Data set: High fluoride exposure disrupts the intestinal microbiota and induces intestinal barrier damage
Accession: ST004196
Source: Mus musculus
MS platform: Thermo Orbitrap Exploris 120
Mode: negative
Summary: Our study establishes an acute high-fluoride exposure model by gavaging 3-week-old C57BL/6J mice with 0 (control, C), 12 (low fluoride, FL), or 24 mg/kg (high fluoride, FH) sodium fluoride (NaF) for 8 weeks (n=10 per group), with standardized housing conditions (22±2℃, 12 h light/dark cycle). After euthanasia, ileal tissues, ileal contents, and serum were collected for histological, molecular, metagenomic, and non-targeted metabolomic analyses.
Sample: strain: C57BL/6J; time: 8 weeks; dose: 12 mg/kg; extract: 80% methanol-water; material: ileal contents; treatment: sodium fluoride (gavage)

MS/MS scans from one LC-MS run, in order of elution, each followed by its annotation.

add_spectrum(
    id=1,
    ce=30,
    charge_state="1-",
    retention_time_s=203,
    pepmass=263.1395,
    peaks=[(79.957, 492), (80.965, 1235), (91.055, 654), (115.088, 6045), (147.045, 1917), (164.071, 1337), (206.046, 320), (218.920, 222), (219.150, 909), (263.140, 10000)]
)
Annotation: [M-H]-, C14H20N2O3, c1cccc(CC(NC(=O)C(N)C(C)C)C(=O)O)c1, Valylphenylalanine [level 2] A positional isomer or stereoisomer could give the same spectrum.
Peak assignments: 263.140: C14H19N2O3- precursor; 219.150: C13H19N2O-; 164.071: C9H10NO2- from *NC(Cc1ccccc1)C(=O)O; 147.045: C9H7O2- from *C(Cc1ccccc1)C(=O)O; 115.088: C5H11N2O- from *NC(=O)C(N)C(C)C; 91.055: C7H7- from *Cc1ccccc1

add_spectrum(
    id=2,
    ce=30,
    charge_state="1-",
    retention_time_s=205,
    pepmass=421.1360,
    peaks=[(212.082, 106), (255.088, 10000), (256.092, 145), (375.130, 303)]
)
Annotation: The ion is C18H21N4O8-. Class: Pteridines and derivatives.
Peak assignments: 255.088: C13H11N4O2-

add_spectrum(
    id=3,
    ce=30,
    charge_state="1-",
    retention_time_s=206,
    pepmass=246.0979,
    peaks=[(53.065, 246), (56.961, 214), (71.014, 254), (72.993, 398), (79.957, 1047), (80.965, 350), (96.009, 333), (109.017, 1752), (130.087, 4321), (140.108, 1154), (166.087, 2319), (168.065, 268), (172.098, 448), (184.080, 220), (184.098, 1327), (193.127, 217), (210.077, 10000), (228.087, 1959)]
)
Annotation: Likely formula C10H17NO6 ([M-H]-, ion C10H16NO6-). Class: Carboxylic acids and derivatives.
Peak assignments: 228.087: C10H14NO5-; 210.077: C10H12NO4-; 184.098: C9H14NO3-; 172.098: C8H14NO3-; 166.087: C9H12NO2-; 140.108: C8H14NO-; 130.087: C6H12NO2-; 109.017: C5H3NO2-•
Chance of each structure for C10H17NO6 [M-H]-: CCC(C)C(NC(=O)CC(O)C(=O)O)C(=O)O, p=23%; CCC(C)C(NC(=O)C(O)CC(=O)O)C(=O)O (in silico), p=5%; none of these, p=72%

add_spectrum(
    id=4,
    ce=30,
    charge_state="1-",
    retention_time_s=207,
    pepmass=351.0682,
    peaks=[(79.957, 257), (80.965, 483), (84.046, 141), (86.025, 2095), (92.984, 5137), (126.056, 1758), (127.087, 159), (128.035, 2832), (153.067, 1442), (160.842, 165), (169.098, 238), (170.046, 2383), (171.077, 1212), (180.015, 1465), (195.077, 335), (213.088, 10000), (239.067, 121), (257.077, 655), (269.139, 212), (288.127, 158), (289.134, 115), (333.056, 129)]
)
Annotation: Likely formula C12H20N2O6S2 ([M-H]-, ion C12H19N2O6S2-).
Peak assignments: 213.088: C9H13N2O4-; 180.015: C5H10NO2S2-; 171.077: C7H11N2O3-; 170.046: C7H8NO4-; 153.067: C7H9N2O2-; 128.035: C5H6NO3-; 126.056: C6H8NO2-; 86.025: C3H4NO2-; 80.965: HO3S-

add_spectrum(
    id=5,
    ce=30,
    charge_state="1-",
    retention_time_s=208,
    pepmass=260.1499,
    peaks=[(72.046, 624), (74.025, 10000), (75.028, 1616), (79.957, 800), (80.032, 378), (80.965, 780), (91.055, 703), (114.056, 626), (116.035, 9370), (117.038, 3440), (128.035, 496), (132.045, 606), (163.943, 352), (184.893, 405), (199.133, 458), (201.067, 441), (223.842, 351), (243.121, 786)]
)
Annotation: Likely formula C12H23NO5 ([M-H]-, ion C12H22NO5-).
Peak assignments: 199.133: C11H19O3-; 132.045: C8H6NO-; 128.035: C5H6NO3-; 116.035: C4H6NO3-; 114.056: C5H8NO2-; 91.055: C7H7-; 74.025: C2H4NO2-; 72.046: C3H6NO-

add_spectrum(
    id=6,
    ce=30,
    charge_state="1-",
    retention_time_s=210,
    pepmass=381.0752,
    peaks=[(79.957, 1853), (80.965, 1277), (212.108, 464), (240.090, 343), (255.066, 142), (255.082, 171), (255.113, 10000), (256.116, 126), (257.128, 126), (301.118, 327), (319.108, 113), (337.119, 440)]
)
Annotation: Level 4: C16H18N2O7S | [M-H]-.
Peak assignments: 255.113: C15H15N2O2-; 212.108: C14H14NO-; 80.965: HO3S-

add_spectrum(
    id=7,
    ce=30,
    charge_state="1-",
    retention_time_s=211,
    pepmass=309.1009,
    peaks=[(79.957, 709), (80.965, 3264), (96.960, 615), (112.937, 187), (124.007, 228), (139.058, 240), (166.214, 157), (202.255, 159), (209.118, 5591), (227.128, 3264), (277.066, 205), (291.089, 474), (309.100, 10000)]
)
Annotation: The ion is C12H21O7S-.
Peak assignments: 309.100: C12H21O7S- precursor; 227.128: C12H19O4-; 209.118: C12H17O3-; 139.058: C8H11S-; 96.960: HO4S-; 80.965: HO3S-

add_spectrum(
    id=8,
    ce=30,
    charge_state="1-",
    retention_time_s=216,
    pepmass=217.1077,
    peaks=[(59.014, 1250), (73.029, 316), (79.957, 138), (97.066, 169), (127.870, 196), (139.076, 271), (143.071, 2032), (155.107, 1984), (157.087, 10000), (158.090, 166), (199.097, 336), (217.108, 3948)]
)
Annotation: The ion is C10H17O5-.
Peak assignments: 217.108: C10H17O5- precursor; 157.087: C8H13O3-; 155.107: C9H15O2-; 143.071: C7H11O3-; 59.014: C2H3O2-

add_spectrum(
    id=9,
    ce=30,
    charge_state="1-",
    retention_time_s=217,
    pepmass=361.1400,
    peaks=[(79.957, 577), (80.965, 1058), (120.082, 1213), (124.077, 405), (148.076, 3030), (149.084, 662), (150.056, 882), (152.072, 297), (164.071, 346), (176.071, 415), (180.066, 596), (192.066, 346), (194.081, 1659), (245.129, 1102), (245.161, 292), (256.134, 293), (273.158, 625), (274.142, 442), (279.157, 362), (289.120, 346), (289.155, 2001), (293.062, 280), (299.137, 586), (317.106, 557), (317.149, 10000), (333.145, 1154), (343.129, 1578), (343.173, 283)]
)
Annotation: Likely formula C18H22N2O6 ([M-H]-, ion C18H21N2O6-).
Peak assignments: 343.129: C18H19N2O5-; 333.145: C17H21N2O5-; 317.149: C17H21N2O4-; 289.155: C16H21N2O3-; 245.129: C14H17N2O2-; 194.081: C10H12NO3-; 180.066: C9H10NO3-; 176.071: C10H10NO2-; 150.056: C8H8NO2-; 148.076: C9H10NO-; 124.077: C7H10NO-; 120.082: C8H10N-

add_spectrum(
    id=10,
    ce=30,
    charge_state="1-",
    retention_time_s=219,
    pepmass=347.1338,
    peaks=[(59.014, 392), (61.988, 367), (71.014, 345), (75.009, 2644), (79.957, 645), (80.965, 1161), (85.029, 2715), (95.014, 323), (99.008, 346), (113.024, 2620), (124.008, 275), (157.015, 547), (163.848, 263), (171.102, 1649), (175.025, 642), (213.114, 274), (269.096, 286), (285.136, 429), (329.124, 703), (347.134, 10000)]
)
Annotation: The ion is C15H23O9-.
Peak assignments: 347.134: C15H23O9- precursor; 213.114: C11H17O4-; 175.025: C6H7O6-; 171.102: C9H15O3-; 113.024: C5H5O3-; 99.008: C4H3O3-; 95.014: C5H3O2-; 85.029: C4H5O2-; 75.009: C2H3O3-; 71.014: C3H3O2-; 59.014: C2H3O2-

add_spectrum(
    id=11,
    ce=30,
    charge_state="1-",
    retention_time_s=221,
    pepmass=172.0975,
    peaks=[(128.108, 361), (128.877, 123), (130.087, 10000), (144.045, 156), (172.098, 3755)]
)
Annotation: Likely formula C8H15NO3 ([M-H]-, ion C8H14NO3-). Class: Carboxylic acids and derivatives.
Peak assignments: 172.098: C8H14NO3- precursor; 130.087: C6H12NO2-
Chance of each structure for C8H15NO3 [M-H]-: N-acetyl-l-leucine, CC(=O)NC(CC(C)C)C(=O)O, p=31%; N-Acetyl-allo-isoleucine, CCC(C)C(NC(C)=O)C(=O)O, p=7%; N-acetyl-d-norleucine, CCCCC(NC(C)=O)C(=O)O, p=4%; none of these, p=58%

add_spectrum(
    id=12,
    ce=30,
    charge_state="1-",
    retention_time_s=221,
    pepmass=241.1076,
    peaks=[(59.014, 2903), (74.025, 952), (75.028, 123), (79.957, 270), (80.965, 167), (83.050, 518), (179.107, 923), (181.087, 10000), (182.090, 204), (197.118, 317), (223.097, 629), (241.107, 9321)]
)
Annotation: The ion is C12H17O5-.
Peak assignments: 241.107: C12H17O5- precursor; 223.097: C12H15O4-; 181.087: C10H13O3-; 179.107: C11H15O2-; 83.050: C5H7O-; 59.014: C2H3O2-

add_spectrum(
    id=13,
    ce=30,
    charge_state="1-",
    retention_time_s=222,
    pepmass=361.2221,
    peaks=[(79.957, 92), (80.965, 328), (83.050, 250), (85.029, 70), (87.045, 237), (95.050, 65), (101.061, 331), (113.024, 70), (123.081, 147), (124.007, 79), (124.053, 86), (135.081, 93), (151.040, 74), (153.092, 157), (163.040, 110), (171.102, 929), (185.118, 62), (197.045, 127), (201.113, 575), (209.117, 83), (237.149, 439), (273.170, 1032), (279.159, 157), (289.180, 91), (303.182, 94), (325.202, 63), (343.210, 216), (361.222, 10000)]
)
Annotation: Likely formula C18H34O7 ([M-H]-, ion C18H33O7-).
Peak assignments: 361.222: C18H33O7- precursor; 325.202: C18H29O5-; 303.182: C15H27O6-; 289.180: C18H25O3-; 279.159: C16H23O4-; 273.170: C14H25O5-; 201.113: C10H17O4-; 197.045: C9H9O5-; 185.118: C10H17O3-; 171.102: C9H15O3-; 163.040: C9H7O3-; 153.092: C9H13O2-; 151.040: C8H7O3-; 135.081: C9H11O-; 123.081: C8H11O-; 113.024: C5H5O3-; 101.061: C5H9O2-; 95.050: C6H7O-; 87.045: C4H7O2-; 85.029: C4H5O2-; 83.050: C5H7O-

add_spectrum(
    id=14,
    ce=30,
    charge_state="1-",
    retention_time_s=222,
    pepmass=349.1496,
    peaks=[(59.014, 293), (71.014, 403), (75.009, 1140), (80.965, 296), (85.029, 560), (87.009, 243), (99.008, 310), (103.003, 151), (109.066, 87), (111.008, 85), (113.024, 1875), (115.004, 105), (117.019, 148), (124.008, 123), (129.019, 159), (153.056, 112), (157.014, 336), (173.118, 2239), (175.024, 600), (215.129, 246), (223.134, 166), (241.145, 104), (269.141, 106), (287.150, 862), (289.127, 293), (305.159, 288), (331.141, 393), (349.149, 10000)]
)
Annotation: The ion is C15H25O9-.
Peak assignments: 349.149: C15H25O9- precursor; 287.150: C14H23O6-; 223.134: C13H19O3-; 215.129: C11H19O4-; 175.024: C6H7O6-; 173.118: C9H17O3-; 157.014: C6H5O5-; 153.056: C8H9O3-; 129.019: C5H5O4-; 117.019: C4H5O4-; 115.004: C4H3O4-; 113.024: C5H5O3-; 103.003: C3H3O4-; 99.008: C4H3O3-; 87.009: C3H3O3-; 85.029: C4H5O2-; 75.009: C2H3O3-; 71.014: C3H3O2-; 59.014: C2H3O2-

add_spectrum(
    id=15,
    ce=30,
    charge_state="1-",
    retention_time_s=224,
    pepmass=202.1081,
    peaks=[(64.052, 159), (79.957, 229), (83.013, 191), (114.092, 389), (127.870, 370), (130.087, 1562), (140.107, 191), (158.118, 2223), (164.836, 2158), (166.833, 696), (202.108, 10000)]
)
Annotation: Likely formula C9H17NO4 ([M-H]-, ion C9H16NO4-).
Peak assignments: 202.108: C9H16NO4- precursor; 158.118: C8H16NO2-; 140.107: C8H14NO-; 130.087: C6H12NO2-; 114.092: C6H12NO-; 83.013: C4H3O2-

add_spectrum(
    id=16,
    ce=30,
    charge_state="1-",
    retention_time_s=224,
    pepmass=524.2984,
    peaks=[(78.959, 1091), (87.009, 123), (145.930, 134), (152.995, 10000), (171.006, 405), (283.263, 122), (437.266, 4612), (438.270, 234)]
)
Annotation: [M-H]- of LPS 18:0, C24H48NO9P; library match, given at the level the spectrum supports. The spectrum gives chain length, not branching or attachment site. Class: lysophosphatidylserine.
Peak assignments: 437.266: C21H42O7P-; 283.263: C18H35O2-; 171.006: C3H8O6P-; 152.995: C3H6O5P-; 78.959: O3P-

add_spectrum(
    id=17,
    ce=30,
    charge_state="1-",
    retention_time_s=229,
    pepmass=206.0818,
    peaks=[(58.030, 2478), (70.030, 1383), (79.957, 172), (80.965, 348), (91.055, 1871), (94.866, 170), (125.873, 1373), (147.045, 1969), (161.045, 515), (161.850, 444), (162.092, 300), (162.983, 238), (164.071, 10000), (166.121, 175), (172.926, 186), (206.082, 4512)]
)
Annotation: Putatively N-acetylphenylalanine (C11H13NO3, [M-H]-): CC(=O)NC(Cc1ccccc1)C(=O)O. Belongs to Organic acids and derivatives / Carboxylic acids and derivatives.
Peak assignments: 206.082: C11H12NO3- precursor; 164.071: C9H10NO2-; 162.092: C10H12NO-; 147.045: C9H7O2- from *C(Cc1ccccc1)C(=O)O; 91.055: C7H7- from *Cc1ccccc1; 70.030: C3H4NO-; 58.030: C2H4NO-

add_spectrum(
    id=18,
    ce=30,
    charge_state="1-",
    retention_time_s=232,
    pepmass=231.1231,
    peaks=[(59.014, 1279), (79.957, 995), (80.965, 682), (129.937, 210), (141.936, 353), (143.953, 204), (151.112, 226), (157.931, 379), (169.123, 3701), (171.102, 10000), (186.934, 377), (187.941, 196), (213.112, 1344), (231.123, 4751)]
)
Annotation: The ion is C11H19O5-. Class: Hydroxy acids and derivatives.
Peak assignments: 231.123: C11H19O5- precursor; 213.112: C11H17O4-; 171.102: C9H15O3-; 169.123: C10H17O2-; 59.014: C2H3O2-

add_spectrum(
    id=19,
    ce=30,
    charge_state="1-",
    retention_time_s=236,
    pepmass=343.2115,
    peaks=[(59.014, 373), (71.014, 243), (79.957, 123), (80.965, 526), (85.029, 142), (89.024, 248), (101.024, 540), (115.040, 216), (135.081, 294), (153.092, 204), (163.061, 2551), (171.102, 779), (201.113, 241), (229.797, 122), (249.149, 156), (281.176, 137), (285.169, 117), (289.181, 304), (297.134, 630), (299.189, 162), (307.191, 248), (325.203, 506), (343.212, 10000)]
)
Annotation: The ion is C18H31O6-. Class: Fatty Acyls.
Peak assignments: 343.212: C18H31O6- precursor; 307.191: C18H27O4-; 289.181: C18H25O3-; 281.176: C16H25O4-; 249.149: C15H21O3-; 201.113: C10H17O4-; 171.102: C9H15O3-; 163.061: C6H11O5-; 153.092: C9H13O2-; 135.081: C9H11O-; 115.040: C5H7O3-; 101.024: C4H5O3-; 89.024: C3H5O3-; 85.029: C4H5O2-; 71.014: C3H3O2-; 59.014: C2H3O2-

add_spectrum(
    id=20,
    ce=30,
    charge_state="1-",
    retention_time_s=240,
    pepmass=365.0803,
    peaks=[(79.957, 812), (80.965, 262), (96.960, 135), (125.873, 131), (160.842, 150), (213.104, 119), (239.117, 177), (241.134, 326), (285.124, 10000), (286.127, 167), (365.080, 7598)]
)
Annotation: Likely formula C16H18N2O6S ([M-H]-, ion C16H17N2O6S-).
Peak assignments: 365.080: C16H17N2O6S- precursor; 285.124: C16H17N2O3-

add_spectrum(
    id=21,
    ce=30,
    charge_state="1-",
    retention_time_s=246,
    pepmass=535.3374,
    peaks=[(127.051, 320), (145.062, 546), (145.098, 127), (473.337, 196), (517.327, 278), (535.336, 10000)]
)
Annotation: [M-H]- of C29H48N2O7: Gln-CA, CC(CCC(=O)NC(CCC(N)=O)C(=O)O)C1CCC2C3C(O)CC4CC(O)CCC4(C)C3CC(O)C12C, or an isomer much like it. Class: Steroids and steroid derivatives.
Peak assignments: 535.336: C29H47N2O7- precursor; 517.327: C29H45N2O6-; 473.337: C28H45N2O4-; 145.098: C6H13N2O2-; 145.062: C5H9N2O3-; 127.051: C5H7N2O2-

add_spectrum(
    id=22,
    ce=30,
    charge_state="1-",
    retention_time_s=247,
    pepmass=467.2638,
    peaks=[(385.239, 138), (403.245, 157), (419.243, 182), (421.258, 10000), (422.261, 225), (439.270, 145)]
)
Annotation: The ion is C25H39O8-. Class: Steroids and steroid derivatives.
Peak assignments: 421.258: C24H37O6-
